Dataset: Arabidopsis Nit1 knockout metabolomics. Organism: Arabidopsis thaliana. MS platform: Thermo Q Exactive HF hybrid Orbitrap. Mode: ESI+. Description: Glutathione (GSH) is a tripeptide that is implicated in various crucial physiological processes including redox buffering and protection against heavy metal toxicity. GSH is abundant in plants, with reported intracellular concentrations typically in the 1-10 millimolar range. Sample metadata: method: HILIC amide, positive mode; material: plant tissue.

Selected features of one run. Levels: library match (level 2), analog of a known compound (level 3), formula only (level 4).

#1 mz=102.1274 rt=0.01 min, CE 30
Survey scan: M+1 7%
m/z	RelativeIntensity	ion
102.1278	100	C6H16N+ (precursor)
74.0965	18	C4H12N+ (C2H4 lost)
72.0808	3	C4H10N+ (C2H6 lost)
58.0654	8	C3H8N+ (C3H8 lost)
56.0497	1
Interpretation: Likely formula C6H15N ([M+H]+, ion C6H16N+). Class: Organonitrogen compounds. Estimated probability 0.92.
Chance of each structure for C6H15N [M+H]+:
Triethylamine, CCN(CC)CC (0.45)
none of these (0.55)

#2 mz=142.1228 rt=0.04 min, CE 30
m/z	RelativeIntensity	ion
142.1219	35	C8H16NO+ (precursor)
114.0914	40	C6H12NO+ (C2H4 lost)
113.9631	25
83.0857	24	C6H11+ (C2H5NO lost)
73.9696	22
72.8799	22
70.0651	100	C4H8N+ (C4H8O lost)
Interpretation: Composition C8H16NO+; not identified further. Estimated probability 1.00.
Chance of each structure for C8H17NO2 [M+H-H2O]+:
Pregabalin, CC(C)CC(CN)CC(=O)O (0.14)
none of these (0.86)

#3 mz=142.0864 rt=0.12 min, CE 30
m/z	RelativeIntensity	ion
142.0864	100	C7H12NO2+ (precursor)
113.9641	14
97.1015	11
96.0809	15	C6H10N+ (CH2O2 lost)
96.0524	11
83.0856	20	C6H11+ (CHNO2 lost)
70.0651	71	C4H8N+ (C3H4O2 lost)
Interpretation: Composition C7H12NO2+; not identified further. Estimated probability 1.00.
Chance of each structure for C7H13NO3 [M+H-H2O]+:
1-(1-hydroxyethyl)pyrrolidine-2-carboxylic acid, CC(O)N1CCCC1C(=O)O (0.19)
none of these (0.81)

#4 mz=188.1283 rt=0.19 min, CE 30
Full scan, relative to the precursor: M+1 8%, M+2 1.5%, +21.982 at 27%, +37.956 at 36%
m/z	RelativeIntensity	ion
171.1025	3	C9H15O3+ (NH3 lost)
170.1177	100	C9H16NO2+ (H2O lost)
153.0909	17	C9H13O2+ (H2O + NH3 lost)
152.1073	5	C9H14NO+ (2 H2O lost)
142.1228	22	C8H16NO+ (CH2O2 lost)
135.0805	19	C9H11O+ (2 H2O + NH3 lost)
125.0963	30	C8H13O+ (CH5NO2 lost)
124.1122	18	C8H14N+ (CH2O2 + H2O lost)
107.0856	24	C8H11+ (CH7NO3 lost)
97.1014	19	C7H13+ (C2H5NO3 lost)
83.0856	10	C6H11+ (C3H7NO3 lost)
79.0546	6	C6H7+ (C3H11NO3 lost)
67.0545	3	C5H7+ (C4H11NO3 lost)
55.0547	4	C4H7+ (C5H11NO3 lost)
Interpretation: Level 3: related to the [M+H]+ ion of Azelaic acid, O=C(O)CCCCCCCC(=O)O, with +HN -O (-0.9840 Da). So [M+H]+ of C9H17NO3. Treat the relationship as a lead only.

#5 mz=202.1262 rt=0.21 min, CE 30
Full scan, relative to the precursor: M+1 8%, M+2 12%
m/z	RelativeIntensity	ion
202.1262	100	C10H20NOS+ (precursor)
184.1336	2
138.1279	41	C9H16N+ (*CCCCCCCCC#N)
121.1014	10	C9H13+ (CH7NOS lost)
97.1012	2
96.0808	7	C6H10N+ (*CCCCCC#N)
95.0857	6	C7H11+ (C3H9NOS lost)
93.0701	17	C7H9+ (C3H11NOS lost)
82.0651	6	C5H8N+ (*CCCCC#N)
81.0700	2	C6H9+ (C4H11NOS lost)
79.0543	6	C6H7+ (C4H13NOS lost)
72.0807	1
65.0058	10
62.9634	1
Interpretation: C10H19NOS, seen as [M+H]+. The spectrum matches 9-methanesulfinylnonanenitrile, CS(=O)CCCCCCCCC#N (MSI level 2). Regioisomers cannot be ruled out by MS2. Compound class: Organosulfur compounds / Sulfoxides.

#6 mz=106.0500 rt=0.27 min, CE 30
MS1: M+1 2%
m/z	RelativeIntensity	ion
106.0502	5	C3H8NO3+ (precursor)
88.0393	14	C3H6NO2+ (H2O lost)
75.9799	2
64.9275	59
60.0447	100	C2H6NO+ (CH2O2 lost)
Interpretation: Likely formula C3H7NO3 ([M+H]+, ion C3H8NO3+). Class: Carboxylic acids and derivatives. Estimated probability 0.98.
Chance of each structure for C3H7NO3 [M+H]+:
SERINE, NC(CO)C(=O)O (0.41)
none of these (0.59)

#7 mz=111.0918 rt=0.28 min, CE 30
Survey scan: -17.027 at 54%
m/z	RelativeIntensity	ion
111.0918	100	C6H11N2+ (precursor)
96.0680	3
83.0605	2	C4H7N2+ (C2H4 lost)
70.0652	9	C4H8N+ (C2H3N lost)
68.0498	3	C4H6N+ (C2H5N lost)
64.0952	1
55.0546	2	C4H7+ (C2H4N2 lost)
Interpretation: Composition C6H11N2+; not identified further. Estimated probability 1.00.

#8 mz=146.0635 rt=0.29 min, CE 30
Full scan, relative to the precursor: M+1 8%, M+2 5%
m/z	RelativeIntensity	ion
146.0633	100	C6H12NOS+ (precursor)
129.0371	9	C6H9OS+ (NH3 lost)
101.0420	68	C5H9S+ (CH3NO lost)
98.0599	43	C5H8NO+ (CH4S lost)
87.0264	58	C4H7S+ (C2H5NO lost)
86.0367	7
82.0652	63	C5H8N+ (CH4OS lost)
81.0333	15	C5H5O+ (CH7NS lost)
75.0264	14	C3H7S+ (C3H5NO lost)
65.0058	33	CH5OS+ (C5H7N lost)
61.0110	90	C2H5S+ (C4H7NO lost)
55.0546	76	C4H7+ (C2H5NOS lost)
Interpretation: Composition C6H12NOS+; not identified further. Class: Sulfoxides. Estimated probability 1.00.

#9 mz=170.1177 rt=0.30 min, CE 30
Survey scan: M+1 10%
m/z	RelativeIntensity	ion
170.1173	93	C9H16NO2+ (precursor)
153.0913	24	C9H13O2+ (NH3 lost)
142.1228	46	C8H16NO+ (CO lost)
135.0805	41	C9H11O+ (H2O + NH3 lost)
125.0962	100	C8H13O+ (CH3NO lost)
124.1122	42	C8H14N+ (CH2O2 lost)
107.0856	80	C8H11+ (CH5NO2 lost)
100.1122	14	C6H14N+ (C3H2O2 lost)
97.1013	95	C7H13+ (C2H3NO2 lost)
93.0700	20	C7H9+ (C2H7NO2 lost)
83.0856	65	C6H11+ (C3H5NO2 lost)
79.0543	27	C6H7+ (C3H9NO2 lost)
67.0545	22	C5H7+ (C4H9NO2 lost)
55.0546	31	C4H7+ (C5H9NO2 lost)
Interpretation: Composition C9H16NO2+; not identified further. Estimated probability 1.00.

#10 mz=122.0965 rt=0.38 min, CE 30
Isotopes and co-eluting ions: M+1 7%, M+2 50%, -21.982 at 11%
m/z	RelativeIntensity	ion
122.0965	100	C8H12N+ (precursor)
107.0729	1	C7H9N+•
106.0654	1	C7H8N+ (CH4 lost)
81.0698	1	C6H9+ (C2H3N lost)
79.0543	1	C6H7+ (C2H5N lost)
Interpretation: Composition C8H12N+; not identified further. Estimated probability 1.00.

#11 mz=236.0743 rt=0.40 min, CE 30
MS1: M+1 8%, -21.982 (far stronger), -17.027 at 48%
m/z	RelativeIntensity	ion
219.0481	100	C12H11O2S+ (NH3 lost)
196.7667	5
183.7797	5
141.0005	29	C6H5O2S+ (*S(=O)(=O)c1ccccc1)
101.0820	5
95.0490	6	C6H7O+ (C6H7NOS lost)
Interpretation: C12H10O2S, seen as [M+NH4]+; assigned to Diphenylsulfone, O=S(=O)(c1ccccc1)c1ccccc1. Class: Benzene and substituted derivatives. Estimated probability 0.95.
Chance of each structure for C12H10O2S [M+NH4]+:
Diphenylsulfone, O=S(=O)(c1ccccc1)c1ccccc1 (0.95)
none of these (0.05)

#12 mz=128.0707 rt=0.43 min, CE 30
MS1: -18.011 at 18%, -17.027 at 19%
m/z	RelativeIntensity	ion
128.0704	100	C6H10NO2+ (precursor)
100.0760	21	C5H10NO+ (CO lost)
82.0652	67	C5H8N+ (CH2O2 lost)
58.8918	14
Interpretation: Composition C6H10NO2+; not identified further. Class: Carboxylic acids and derivatives. Estimated probability 0.98.

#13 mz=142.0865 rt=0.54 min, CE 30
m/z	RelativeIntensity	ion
142.0867	100	C7H12NO2+ (precursor)
97.1004	17
97.0568	13
96.0521	13
83.0853	15	C6H11+ (CHNO2 lost)
70.0651	61	C4H8N+ (C3H4O2 lost)
69.9258	11
51.9303	11
Interpretation: Composition C7H12NO2+; not identified further. Estimated probability 0.99.

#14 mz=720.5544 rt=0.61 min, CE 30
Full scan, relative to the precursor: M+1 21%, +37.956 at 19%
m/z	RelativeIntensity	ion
579.6400	2
579.5352	100	C37H71O4+ (C2H8NO4P lost)
327.2906	2
296.2949	2
253.2531	5	C17H33O+
109.1012	2
97.1012	5	C7H13+
95.0856	9	C7H11+
85.1011	6	C6H13+
83.0854	3
81.0697	2
71.0857	8	C5H11+
57.0702	12	C4H9+
Interpretation: Fragments are those of a phosphatidylethanolamine. Mass fits PE 34:0, C39H78NO8P, as [M+H]+.

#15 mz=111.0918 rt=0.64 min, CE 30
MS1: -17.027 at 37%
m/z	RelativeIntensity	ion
111.0918	100	C6H11N2+ (precursor)
96.0681	2
94.0287	2
84.0809	1	C5H10N+ (HCN lost)
83.0604	2	C4H7N2+ (C2H4 lost)
70.0653	8	C4H8N+ (C2H3N lost)
68.0496	3	C4H6N+ (C2H5N lost)
Interpretation: Composition C6H11N2+; not identified further. Estimated probability 1.00.

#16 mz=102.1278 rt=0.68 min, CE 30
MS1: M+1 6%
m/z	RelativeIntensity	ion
102.1278	100	C6H16N+ (precursor)
74.0965	19	C4H12N+ (C2H4 lost)
72.0808	3	C4H10N+ (C2H6 lost)
58.0654	8	C3H8N+ (C3H8 lost)
56.0498	2
Interpretation: Likely formula C6H15N ([M+H]+, ion C6H16N+). Class: Organonitrogen compounds. Estimated probability 0.92.
Chance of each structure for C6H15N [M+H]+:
Triethylamine, CCN(CC)CC (0.45)
none of these (0.55)

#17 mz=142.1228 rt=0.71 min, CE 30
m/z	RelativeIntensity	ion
125.0953	26	C8H13O+ (NH3 lost)
113.9647	26
97.1015	29	C7H13+ (CH3NO lost)
96.0808	27	C6H10N+ (C2H6O lost)
83.0854	45	C6H11+ (C2H5NO lost)
70.0653	100	C4H8N+ (C4H8O lost)
66.0749	20
Interpretation: Composition C8H16NO+; not identified further. Estimated probability 1.00.
Chance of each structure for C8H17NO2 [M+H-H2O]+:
Pregabalin, CC(C)CC(CN)CC(=O)O (0.18)
3-aminooctanoic acid, CCCCCC(N)CC(=O)O (0.03)
none of these (0.79)

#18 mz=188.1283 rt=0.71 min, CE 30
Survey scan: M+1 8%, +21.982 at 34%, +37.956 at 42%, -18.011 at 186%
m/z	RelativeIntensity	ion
170.1177	100	C9H16NO2+ (H2O lost)
153.0911	18	C9H13O2+ (H2O + NH3 lost)
152.1073	6	C9H14NO+ (2 H2O lost)
142.1229	18	C8H16NO+ (CH2O2 lost)
135.0806	17	C9H11O+ (2 H2O + NH3 lost)
125.0963	28	C8H13O+ (CH5NO2 lost)
124.1123	17	C8H14N+ (CH2O2 + H2O lost)
109.1013	3	C8H13+ (CH5NO3 lost)
107.0856	21	C8H11+ (CH7NO3 lost)
97.1013	18	C7H13+ (C2H5NO3 lost)
93.0701	3	C7H9+ (C2H9NO3 lost)
83.0854	8	C6H11+ (C3H7NO3 lost)
79.0543	6	C6H7+ (C3H11NO3 lost)
67.0544	5	C5H7+ (C4H11NO3 lost)
Interpretation: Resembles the [M+H]+ spectrum of Azelaic acid (O=C(O)CCCCCCCC(=O)O, m/z 189.1121); the precursor differs by +HN -O. Likely C9H17NO3, observed as [M+H]+. Probably O replaced by NH (such as acid to amide); the site is not known. Treat the relationship as a lead only.

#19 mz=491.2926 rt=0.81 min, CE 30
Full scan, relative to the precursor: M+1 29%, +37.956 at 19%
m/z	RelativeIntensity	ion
491.2939	49	C28H44O5P+ (precursor)
435.2308	100	C24H36O5P+ (C4H8 lost)
379.1673	83	C20H28O5P+ (C8H16 lost)
323.1039	48	C16H20O5P+ (C12H24 lost)
267.0420	27	C12H12O5P+
258.0741	5
212.0789	4
205.1582	15	C14H21O+
149.0965	46	C10H13O+
57.0702	99	C4H9+
Interpretation: Likely formula C28H43O5P ([M+H]+, ion C28H44O5P+). Estimated probability 0.97.

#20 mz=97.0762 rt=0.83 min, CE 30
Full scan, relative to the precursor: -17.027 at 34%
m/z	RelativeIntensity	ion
97.0762	100	C5H9N2+ (precursor)
82.0528	7
77.9453	1
71.0340	2
69.0448	9	C3H5N2+ (C2H4 lost)
56.0497	3	C3H6N+ (C2H3N lost)
Interpretation: Composition C5H9N2+; not identified further. Estimated probability 1.00.

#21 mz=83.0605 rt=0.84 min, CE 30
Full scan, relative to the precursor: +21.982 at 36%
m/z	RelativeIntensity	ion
83.0605	100	C4H7N2+ (precursor)
56.0498	6	C3H6N+ (HCN lost)
55.0546	3
51.9580	1
Interpretation: Likely formula C4H6N2 ([M+H]+, ion C4H7N2+). Estimated probability 0.92.
Chance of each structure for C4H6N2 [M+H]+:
Fomepizole, Cc1cn[nH]c1 (0.34)
2-Methylimidazole, Cc1ncc[nH]1 (0.05)
1-Methylimidazole, Cn1ccnc1 (0.04)
none of these (0.57)

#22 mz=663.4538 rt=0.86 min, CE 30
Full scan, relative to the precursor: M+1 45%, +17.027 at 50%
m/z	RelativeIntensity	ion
663.4539	14	C42H64O4P+ (precursor)
607.3908	37	C38H56O4P+ (C4H8 lost)
551.3285	47	C34H48O4P+ (C8H16 lost)
495.2658	100	C30H40O4P+ (C12H24 lost)
439.2032	59	C26H32O4P+
383.1405	31	C22H24O4P+
327.0781	10
57.0702	10
55.0303	2
55.0269	2
Interpretation: [M+H]+ of Tris(2,4-di-tert-butylphenyl)phosphate (C42H63O4P); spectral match. CC(C)(C)c1ccc(OP(=O)(Oc2ccc(C(C)(C)C)cc2C(C)(C)C)Oc2ccc(C(C)(C)C)cc2C(C)(C)C)c(C(C)(C)C)c1. Class: Organic acids and derivatives / Organic phosphoric acids and derivatives.

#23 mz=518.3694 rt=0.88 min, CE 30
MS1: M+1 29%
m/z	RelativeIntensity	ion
441.3225	2
381.3001	50	C23H41O4+ (C4H11NO4 lost)
265.2524	7	C18H33O+
159.0653	100	C7H11O4+
135.1169	2
121.1014	2
117.0545	4	C5H9O3+
109.1009	4
97.1012	2
95.0855	5	C7H11+
83.0856	4
81.0699	3
69.0702	4	C5H9+
57.0339	5	C3H5O+
Interpretation: Composition C27H52NO8+; not identified further. Estimated probability 1.00.

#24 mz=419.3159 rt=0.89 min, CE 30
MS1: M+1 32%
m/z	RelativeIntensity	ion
307.1078	3
304.2070	3
167.0340	3
149.0236	100	C8H5O3+
127.1481	3
85.1014	46	C6H13+
71.0857	73	C5H11+
57.0702	42	C4H9+
Interpretation: Level 4: C26H42O4 | [M+H]+.

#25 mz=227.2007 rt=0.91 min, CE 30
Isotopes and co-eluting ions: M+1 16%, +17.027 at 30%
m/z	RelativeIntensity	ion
227.2000	43	C14H27O2+ (precursor)
191.1796	95	C14H23+ (2 H2O lost)
151.1483	100	C11H19+ (C3H8O2 lost)
149.1327	54	C11H17+ (C3H10O2 lost)
135.1169	41
123.1169	49	C9H15+ (C5H12O2 lost)
121.1013	50	C9H13+ (C5H14O2 lost)
109.1014	86	C8H13+ (C6H14O2 lost)
107.0857	30	C8H11+ (C6H16O2 lost)
95.0856	90	C7H11+ (C7H16O2 lost)
85.0650	25	C5H9O+ (C9H18O lost)
83.0857	31	C6H11+ (C8H16O2 lost)
81.0700	28	C6H9+ (C8H18O2 lost)
69.0701	63	C5H9+ (C9H18O2 lost)
Interpretation: Composition C14H27O2+; not identified further. Estimated probability 1.00.

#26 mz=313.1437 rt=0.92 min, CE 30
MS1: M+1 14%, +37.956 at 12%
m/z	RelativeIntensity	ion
215.8263	9
149.0234	38	C8H5O3+ (C11H16O lost)
91.0543	100	C7H7+
Interpretation: [M+H]+ of C19H20O4: Benzyl butyl phthalate, CCCCOC(=O)c1ccccc1C(=O)OCc1ccccc1, or an isomer much like it. Class: Benzene and substituted derivatives. Estimated probability 0.94.
Chance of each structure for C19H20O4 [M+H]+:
Benzyl butyl phthalate, CCCCOC(=O)c1ccccc1C(=O)OCc1ccccc1 (0.94)
none of these (0.06)

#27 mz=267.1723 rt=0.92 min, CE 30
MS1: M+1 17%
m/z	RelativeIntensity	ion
211.1099	3
155.0468	10	C4H12O4P+ (C8H16 lost)
116.9950	3
98.9843	100	H4O4P+ (C12H24 lost)
Interpretation: C12H27O4P, seen as [M+H]+; assigned to Tributyl phosphate, CCCCOP(=O)(OCCCC)OCCCC. Class: Organic phosphoric acids and derivatives. Estimated probability 0.92.
Chance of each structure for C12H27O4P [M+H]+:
Tributyl phosphate, CCCCOP(=O)(OCCCC)OCCCC (0.92)
none of these (0.08)

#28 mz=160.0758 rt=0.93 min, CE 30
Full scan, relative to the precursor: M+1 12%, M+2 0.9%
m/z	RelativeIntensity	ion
160.0758	94	C10H10NO+ (precursor)
146.0601	11	C9H8NO+ (CH2 lost)
145.0523	100	C9H7NO+•
142.9959	4
132.0810	3
132.0444	2
129.0573	10
128.0495	29	C9H6N+ (CH4O lost)
117.0574	38	C8H7N+•
105.0449	3
96.0808	7
95.0492	7	C6H7O+ (C4H3N lost)
69.0701	2
Interpretation: Composition C10H10NO+; not identified further. Estimated probability 0.99.

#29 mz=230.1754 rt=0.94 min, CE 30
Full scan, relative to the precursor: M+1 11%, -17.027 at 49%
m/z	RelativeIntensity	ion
213.1484	22	C12H21O3+ (NH3 lost)
195.1382	100	C12H19O2+ (H2O + NH3 lost)
195.1179	3
177.1275	28	C12H17O+ (2 H2O + NH3 lost)
167.1431	3
159.1173	4	C12H15+ (H9NO3 lost)
153.1274	3
149.1327	16	C11H17+ (CH7NO3 lost)
137.0962	22	C9H13O+ (C3H11NO2 lost)
124.0872	5
121.1015	16	C9H13+ (C3H11NO3 lost)
119.0852	5	C9H11+ (C3H13NO3 lost)
111.0806	4	C7H11O+ (C5H13NO2 lost)
109.1012	6	C8H13+ (C4H11NO3 lost)
Interpretation: Likely formula C12H20O3 ([M+NH4]+, ion C12H24NO3+). Class: Lactones. Estimated probability 0.96.

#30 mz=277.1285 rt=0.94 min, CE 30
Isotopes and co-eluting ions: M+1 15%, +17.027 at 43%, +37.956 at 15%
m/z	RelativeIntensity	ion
203.0917	7	C9H15O5+ (C3H6O2 lost)
185.0447	2
157.0496	100	C7H9O4+ (C5H12O3 lost)
139.0025	3
133.0496	17	C5H9O4+ (C7H12O3 lost)
129.0183	7	C5H5O4+ (C7H16O3 lost)
115.0390	3	C5H7O3+ (C7H14O4 lost)
105.0183	5	C3H5O4+ (C9H16O3 lost)
Interpretation: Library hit: Triethyl citrate; C12H20O7; [M+H]+; CCOC(=O)CC(O)(CC(=O)OCC)C(=O)OCC. Regioisomers cannot be ruled out by MS2. (Carboxylic acids and derivatives)
